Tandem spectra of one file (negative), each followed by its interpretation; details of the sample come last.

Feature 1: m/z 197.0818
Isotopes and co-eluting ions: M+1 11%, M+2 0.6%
55.019 3
73.030 11 C3H5O2-
78.959 3
98.037 2
135.082 5 C9H11O- loss of CH2O3
153.092 100 C9H13O2- loss of CO2
Which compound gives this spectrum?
Likely formula C10H14O4 ([M-H]-, ion C10H13O4-). RT = 6.4 min Collision energy 60.

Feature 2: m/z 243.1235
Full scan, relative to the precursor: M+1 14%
57.035 4
59.014 100 C2H3O2-
71.050 3
73.029 5 C3H5O2-
78.959 3
90.971 4
118.966 37
139.113 52 C9H15O-
146.961 32
160.977 2
174.956 17
181.124 30 C11H17O2- loss of CH2O3
183.103 73 C10H15O3- loss of C2H4O2
199.118 2
199.134 11 C11H19O3- loss of CO2
225.114 15 C12H17O4- loss of H2O
243.124 49 C12H19O5- precursor
What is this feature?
The ion is C12H19O5-. RT = 6.7 min Collision energy 60.

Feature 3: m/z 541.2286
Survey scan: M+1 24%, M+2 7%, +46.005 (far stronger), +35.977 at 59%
58.006 2
59.014 6 C2H3O2-
71.014 4 C3H3O2-
77.040 3
87.009 4
93.035 4
95.014 3
121.030 24 C7H5O2-
122.037 5
149.024 37 C8H5O3-
150.032 100 C8H6O3-•
161.025 2
162.033 3
164.048 6
165.056 94 C9H9O3-
179.071 3
183.103 15 C10H15O3-
195.066 13 C10H11O4-
Which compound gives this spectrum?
Likely formula C26H38O12 ([M-H]-, ion C26H37O12-). RT = 6.4 min Collision energy 60.
Structure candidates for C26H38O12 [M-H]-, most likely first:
  C=CC(C)(O)CCC=C(C)C(=O)OCC1OC(OCC(O)C(O)c2ccc(O)c(OC)c2)C(O)C(O)C1O (0.10)
  C=CC(C)(O)CCC=C(C)C(=O)OCC1OC(OC(CO)C(O)c2ccc(O)c(OC)c2)C(O)C(O)C1O (0.05)
  none of these (0.85)

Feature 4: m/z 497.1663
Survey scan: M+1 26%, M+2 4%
69.035 15 C4H5O-
79.019 4 C5H3O-
83.014 6
95.014 11 C5H3O2-
97.030 11 C5H5O2-
107.014 6
108.022 2
123.009 47
124.017 71 C6H4O3-•
125.024 100 C6H5O3-
139.003 3
149.996 63
151.004 15
168.007 86 C7H4O5-•
169.014 11 C7H5O5-
313.057 9
331.068 5
497.167 84 C23H29O12- precursor
Best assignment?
Tentative: cypellocarpin A (C23H30O12, [M-H]-), CC(C)(O)C1CC=C(C(=O)OCC2OC(Oc3cc(C(=O)O)cc(O)c3O)C(O)C(O)C2O)CC1, or a close isomer. The isomer Eucalmaidin B (CC(C)(O)C1CC=C(C(=O)OCC2OC(Oc3c(O)cc(C(=O)O)cc3O)C(O)C(O)C2O)CC1) fits about as well. Belongs to Phenylpropanoids and polyketides > Tannins. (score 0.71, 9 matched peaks). RT = 6.7 min Collision energy 60.

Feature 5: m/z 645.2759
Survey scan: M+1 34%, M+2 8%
59.014 62 C2H3O2-
68.996 7
87.009 7 C3H3O3-
121.030 22 C7H5O2-
122.037 11 C7H6O2-•
149.024 54 C8H5O3-
150.032 100 C8H6O3-•
161.025 7 C9H5O3-
162.033 7
164.048 12 C9H8O3-•
165.056 89 C9H9O3-
180.043 8
195.066 49 C10H11O4-
225.150 14 C13H21O3-
227.129 68 C12H19O4-
269.140 6 C14H21O5-
287.150 14 C14H23O6-
309.098 12 C15H17O7-
Annotation?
Likely formula C30H46O15 ([M-H]-, ion C30H45O15-). RT = 6.6 min Collision energy 60.

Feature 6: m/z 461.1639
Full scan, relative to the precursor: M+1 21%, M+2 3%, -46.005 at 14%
59.014 3
68.996 100 CF3-
112.986 42 C2F3O2-
Which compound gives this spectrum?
The ion is C18H28F3O10-. Another ion of the same compound would help confirm this. RT = 6.7 min Collision energy 60.

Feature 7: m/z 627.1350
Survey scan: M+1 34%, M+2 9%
59.014 14 C2H3O2-
68.996 27
107.014 15
112.986 13
151.003 19
183.046 11 C12H7O2-
199.040 25 C12H7O3-
227.036 10
242.023 11
243.030 42 C13H7O5-
255.031 24
271.026 62
299.021 44
300.028 24 C15H8O7-•
314.042 80
315.051 100 C16H11O7-
400.106 10
627.138 15 C30H27O15- precursor
What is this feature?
Likely formula C30H28O15 ([M-H]-, ion C30H27O15-). RT = 6.7 min Collision energy 60.

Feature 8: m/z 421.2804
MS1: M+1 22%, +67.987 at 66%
57.035 8 C3H5O-
71.050 3
73.030 3
97.066 18 C6H9O-
127.077 7 C7H11O2-
171.139 5 C10H19O2-
183.139 3
187.135 5
194.899 3
209.016 4
215.165 8 C12H23O3-
220.144 3
229.181 11 C13H25O3-
235.818 3
259.192 100 C14H27O4-
259.218 5
309.242 7
375.274 14
What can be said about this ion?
The ion is C21H41O8-. RT = 6.6 min Collision energy 60.

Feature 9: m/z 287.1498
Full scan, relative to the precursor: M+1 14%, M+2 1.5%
59.014 100 C2H3O2-
68.996 2
207.139 3
209.119 7 C12H17O3- loss of C2H6O3
225.150 7 C13H21O3- loss of CH2O3
227.129 51 C12H19O4- loss of C2H4O2
269.140 9 C14H21O5- loss of H2O
287.150 29 C14H23O6- precursor
What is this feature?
The ion is C14H23O6-. RT = 6.5 min Collision energy 60.

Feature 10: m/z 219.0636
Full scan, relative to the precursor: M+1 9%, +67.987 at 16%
80.027 4
81.034 3
93.035 12 C6H5O-
97.029 4
105.071 2
132.058 4
133.066 30 C9H9O- loss of CH3NaO3
135.082 3
137.022 2
151.077 6 C9H11O2- loss of CHNaO2
155.048 9 C9H8NaO- loss of CH2O2 + H2O
173.058 17 C9H10NaO2- loss of CH2O2
175.074 11 C9H12NaO2- loss of CO2
193.085 23
201.053 100 C10H10NaO3- loss of H2O
219.064 55 C10H12NaO4- precursor
Identity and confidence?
The ion is C10H12NaO4-. Another ion of the same compound would help confirm this. RT = 6.4 min Collision energy 60.

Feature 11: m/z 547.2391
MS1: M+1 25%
59.014 100 C2H3O2-
68.996 18
71.014 21 C3H3O2-
73.030 13 C3H5O2-
83.014 5 C4H3O2-
85.029 8 C4H5O2-
101.024 10 C4H5O3-
112.986 8
113.025 5 C5H5O3-
115.040 13 C5H7O3-
161.045 8 C6H9O5-
209.118 8 C12H17O3-
225.150 7 C13H21O3-
227.129 33 C12H19O4-
233.103 8 C10H17O6-
287.151 6 C14H23O6-
529.227 6
547.240 8 C25H39O13- precursor
What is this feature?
The ion is C25H39O13-. RT = 6.7 min Collision energy 60.

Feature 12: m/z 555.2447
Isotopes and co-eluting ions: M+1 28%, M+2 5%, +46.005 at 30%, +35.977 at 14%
57.035 41 C3H5O-
59.014 51 C2H3O2-
71.014 7 C3H3O2-
89.025 12 C3H5O3-
108.022 100 C6H4O2-•
109.030 45 C6H5O2-
113.025 8 C5H5O3-
115.040 7 C5H7O3-
123.045 21 C7H7O2-
150.032 9
152.011 45 C7H4O4-•
153.019 18 C7H5O4-
163.077 74 C10H11O2-
297.064 14
315.073 11 C13H15O9-
341.110 9
357.083 19 C15H17O10-
487.147 20
Best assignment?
Tentative composition C27H39O12-. RT = 6.6 min Collision energy 60.

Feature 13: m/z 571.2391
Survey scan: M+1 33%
59.014 41 C2H3O2-
68.996 3
71.014 5 C3H3O2-
73.029 3
95.014 4
101.025 3
123.009 36
124.017 100 C6H4O3-•
125.025 4
138.033 4
139.040 34 C7H7O3-
179.072 2
207.139 3
209.118 6 C12H17O3-
225.150 5 C13H21O3-
227.129 27 C12H19O4-
283.083 7 C13H15O7-
571.241 3 C27H39O13- precursor
Annotation?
Likely formula C27H40O13 ([M-H]-, ion C27H39O13-). RT = 6.6 min Collision energy 60.

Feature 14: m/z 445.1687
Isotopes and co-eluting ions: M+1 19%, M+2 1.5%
57.035 3
68.996 100 CH2NaO2-
93.035 3
112.986 43 C2H2NaO4-
117.035 3
137.024 3
145.030 3
281.066 2
What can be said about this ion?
The ion is C18H30NaO11-. Another ion of the same compound would help confirm this. RT = 6.5 min Collision energy 60.

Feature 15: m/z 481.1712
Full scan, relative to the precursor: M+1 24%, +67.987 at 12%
59.014 10 C2H3O2-
68.996 5
71.014 7 C3H3O2-
73.030 5 C3H5O2-
83.014 5 C4H3O2-
85.029 5 C4H5O2-
85.066 3
95.014 5 C5H3O2-
97.030 3
101.025 6 C4H5O3-
123.009 31
124.017 100 C6H4O3-•
135.081 4 C9H11O-
139.040 37 C7H7O3-
153.092 8 C9H13O2-
161.046 6 C6H9O5-
185.119 8 C10H17O3-
267.109 13 C10H19O8-
Best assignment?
Likely formula C23H30O11 ([M-H]-, ion C23H29O11-). RT = 6.6 min Collision energy 60.

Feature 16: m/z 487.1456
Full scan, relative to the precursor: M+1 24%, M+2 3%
59.014 4
68.996 5
71.014 3
81.035 3
85.066 4
108.022 100 C6H4O2-•
109.030 41 C6H5O2-
110.976 3
113.061 4 C6H9O2-
115.040 5 C5H7O3-
123.045 7 C7H7O2-
152.012 37 C7H4O4-•
153.019 13 C7H5O4-
153.056 4 C8H9O3-
167.035 8 C8H7O4-
315.072 8 C13H15O9-
357.083 13 C15H17O10-
487.147 4 C21H27O13- precursor
Best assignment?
The ion is C21H27O13-. RT = 6.6 min Collision energy 60.

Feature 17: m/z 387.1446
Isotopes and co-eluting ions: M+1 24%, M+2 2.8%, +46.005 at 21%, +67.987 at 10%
57.035 12 C3H5O-
81.035 11 C5H5O-
83.014 16 C4H3O2-
95.050 14 C6H7O-
97.030 23 C5H5O2-
109.029 68 C6H5O2-
121.030 12 C7H5O2-
123.045 50 C7H7O2-
125.025 27 C6H5O3-
137.024 18 C7H5O3-
139.040 12 C7H7O3-
151.040 12 C8H7O3-
161.061 13 C10H9O2-
203.071 22 C12H11O3-
205.051 22 C11H9O4-
245.082 33 C14H13O4-
289.072 100 C15H13O6- loss of C6H10O
343.118 19 C19H19O6- loss of C2H4O
Identity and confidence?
Likely formula C21H24O7 ([M-H]-, ion C21H23O7-). Likely class: Flavonoids. RT = 6.6 min Collision energy 60.

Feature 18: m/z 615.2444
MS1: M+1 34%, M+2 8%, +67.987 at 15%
59.014 7 C2H3O2-
67.019 10 C4H3O-
68.996 9
108.022 5
109.029 14 C6H5O2-
112.986 5
136.016 9
137.024 66 C7H5O3-
164.012 5
165.019 100 C8H5O4-
179.035 23 C9H7O4-
180.043 32 C9H8O4-•
195.066 53 C10H11O4-
210.054 13 C10H10O5-•
225.077 21 C11H13O5-
359.149 7 C20H23O6-
537.219 9
567.223 9 C31H35O10- loss of CH4O2
What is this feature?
Likely formula C32H40O12 ([M-H]-, ion C32H39O12-). RT = 6.6 min Collision energy 60.
Structure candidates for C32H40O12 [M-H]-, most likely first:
  COc1cc(C(O)C(CO)Oc2c(OC)cc(C3Oc4c(OC)cc(CCCO)cc4C3CO)cc2OC)cc(OC)c1O (in silico) (0.14)
  none of these (0.86)

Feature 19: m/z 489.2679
68.996 100 CH2NaO2-
112.986 41 C2H2NaO4-
182.037 3
183.045 5 C12H7O2-
227.035 22
255.030 16
284.033 15
285.041 3
Annotation?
The ion is C22H42NaO10-. Another ion of the same compound would help confirm this. RT = 6.6 min Collision energy 60.

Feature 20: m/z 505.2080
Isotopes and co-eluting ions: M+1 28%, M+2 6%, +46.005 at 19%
68.996 5
93.035 12 C6H5O-
109.030 7 C6H5O2-
121.030 34 C7H5O2-
122.037 20 C7H6O2-•
123.045 11 C7H7O2-
135.045 5 C8H7O2-
149.061 2
161.061 11 C10H9O2-
163.041 3
189.055 2
190.064 4
191.071 8 C11H11O3-
299.129 2
313.109 3
328.132 20 C19H20O5-•
343.155 100 C20H23O5-
Best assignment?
Likely formula C26H34O10 ([M-H]-, ion C26H33O10-). Likely class: Lignan glycosides. RT = 6.7 min Collision energy 60.
Structure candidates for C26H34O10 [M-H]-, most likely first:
  COc1cc(CC2COCC2Cc2ccc(OC3OC(CO)C(O)C(O)C3O)c(OC)c2)ccc1O (in silico) (0.13)
  none of these (0.87)

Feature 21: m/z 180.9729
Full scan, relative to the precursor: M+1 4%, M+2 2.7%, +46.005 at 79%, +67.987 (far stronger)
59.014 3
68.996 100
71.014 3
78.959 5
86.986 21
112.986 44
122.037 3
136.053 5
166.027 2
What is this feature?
Unknown. RT = 6.7 min Collision energy 60.

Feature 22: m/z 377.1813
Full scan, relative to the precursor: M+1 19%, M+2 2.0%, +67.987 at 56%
57.035 14 C3H5O-
59.014 76 C2H3O2-
68.996 18
71.014 40 C3H3O2-
73.029 14 C3H5O2-
85.029 82 C4H5O2-
89.024 14 C3H5O3-
101.025 45 C4H5O3-
113.025 15 C5H5O3-
161.046 32 C6H9O5-
189.090 71
191.021 12 C6H7O7-
227.129 10 C12H19O4-
231.099 14
249.111 20
291.122 23
309.132 36
331.177 100 C16H27O7- loss of CH2O2
Which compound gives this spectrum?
The ion is C17H29O9-. Likely class: Prenol lipids. RT = 6.5 min Collision energy 60.

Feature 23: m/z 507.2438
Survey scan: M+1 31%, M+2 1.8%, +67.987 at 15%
59.014 100 C2H3O2-
68.996 15
71.014 14 C3H3O2-
73.030 7 C3H5O2-
85.030 5 C4H5O2-
99.926 10
100.934 64
101.025 9 C4H5O3-
112.986 6
115.921 21
130.944 13
146.037 8
161.046 5 C6H9O5-
209.119 5 C12H17O3-
225.150 9 C13H21O3-
227.129 34 C12H19O4-
237.099 14 C9H17O7-
507.244 12 C23H39O12- precursor
Identity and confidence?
The ion is C23H39O12-. RT = 6.6 min Collision energy 60.

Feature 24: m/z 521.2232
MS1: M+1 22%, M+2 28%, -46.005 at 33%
59.014 98 C2H3O2-
68.996 20
71.014 31 C3H3O2-
73.030 26 C3H5O2-
83.014 7 C4H3O2-
85.029 9 C4H5O2-
89.024 100 C3H5O3-
101.024 12 C4H5O3-
112.986 23
113.025 9 C5H5O3-
154.974 13
227.129 9 C12H19O4-
233.067 15 C9H13O7-
251.077 57 C9H15O8-
269.140 8 C14H21O5-
287.151 14 C14H23O6-
293.088 51 C11H17O9-
521.225 17 C23H37O13- precursor
What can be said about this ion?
The ion is C23H37O13-. RT = 6.7 min Collision energy 60.

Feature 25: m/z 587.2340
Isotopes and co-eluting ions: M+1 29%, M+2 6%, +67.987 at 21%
58.006 2
71.014 2
87.009 5 C3H3O3-
93.035 3
95.014 2
95.050 2
121.030 22 C7H5O2-
122.038 7
145.030 4
149.024 38 C8H5O3-
150.032 100 C8H6O3-•
161.025 6 C9H5O3-
162.032 4
164.048 5
165.056 96 C9H9O3-
180.043 3
183.103 20 C10H15O3-
195.066 25 C10H11O4-
Best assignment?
The ion is C27H39O14-. RT = 6.5 min Collision energy 60.

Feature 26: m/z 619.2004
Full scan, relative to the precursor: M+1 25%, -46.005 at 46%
68.996 100 CF3-
112.986 49 C2F3O2-
125.025 2
289.071 3
Identity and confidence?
The ion is C28H34F3O12-. Likely class: Lignan glycosides. Another ion of the same compound would help confirm this. RT = 6.7 min Collision energy 60.

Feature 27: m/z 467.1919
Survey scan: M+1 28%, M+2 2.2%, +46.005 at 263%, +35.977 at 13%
59.014 11 C2H3O2-
68.996 5
71.014 12 C3H3O2-
73.029 4 C3H5O2-
78.959 6
85.030 4 C4H5O2-
95.014 16 C5H3O2-
101.024 8 C4H5O3-
113.024 6 C5H5O3-
123.009 65
124.017 100 C6H4O3-•
138.032 4
139.040 37 C7H7O3-
161.045 4
183.103 19 C10H15O3-
301.094 3
332.709 3
428.872 3
Annotation?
Likely formula C23H32O10 ([M-H]-, ion C23H31O10-). Likely class: Saccharolipids. RT = 6.7 min Collision energy 60.

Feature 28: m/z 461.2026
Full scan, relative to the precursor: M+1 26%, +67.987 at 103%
59.014 100 C2H3O2-
68.996 68
71.014 68 C3H3O2-
73.030 12 C3H5O2-
83.050 9 C5H7O-
85.030 9 C4H5O2-
87.009 10 C3H3O3-
89.024 33 C3H5O3-
101.025 17 C4H5O3-
108.116 9
112.986 34
125.025 12 C6H5O3-
165.092 9 C10H13O2-
183.103 75 C10H15O3-
197.118 61 C11H17O3-
207.103 80 C12H15O3-
225.114 59 C12H17O4-
461.205 21 C21H33O11- precursor
Annotation?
The ion is C21H33O11-. RT = 6.7 min Collision energy 60.

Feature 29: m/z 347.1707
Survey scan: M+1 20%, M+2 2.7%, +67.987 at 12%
59.014 100 C2H3O2-
71.014 40 C3H3O2-
85.030 6 C4H5O2-
89.024 25 C3H5O3-
95.014 2
101.024 14 C4H5O3-
113.025 9 C5H5O3-
119.035 9 C4H7O4-
167.107 4 C10H15O2-
What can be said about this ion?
Likely formula C16H28O8 ([M-H]-, ion C16H27O8-). RT = 6.7 min Collision energy 60.

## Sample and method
Sample origin: Quercus ilex
Instrument: Thermo Q Exactive Orbitrap
Preparation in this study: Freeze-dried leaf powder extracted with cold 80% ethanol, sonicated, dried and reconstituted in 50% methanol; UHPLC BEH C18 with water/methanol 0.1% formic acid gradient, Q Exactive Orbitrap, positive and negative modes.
Treatment: control (watered, not inoculated)
Time: day 12
Material: leaf
Method: negative mode
Sample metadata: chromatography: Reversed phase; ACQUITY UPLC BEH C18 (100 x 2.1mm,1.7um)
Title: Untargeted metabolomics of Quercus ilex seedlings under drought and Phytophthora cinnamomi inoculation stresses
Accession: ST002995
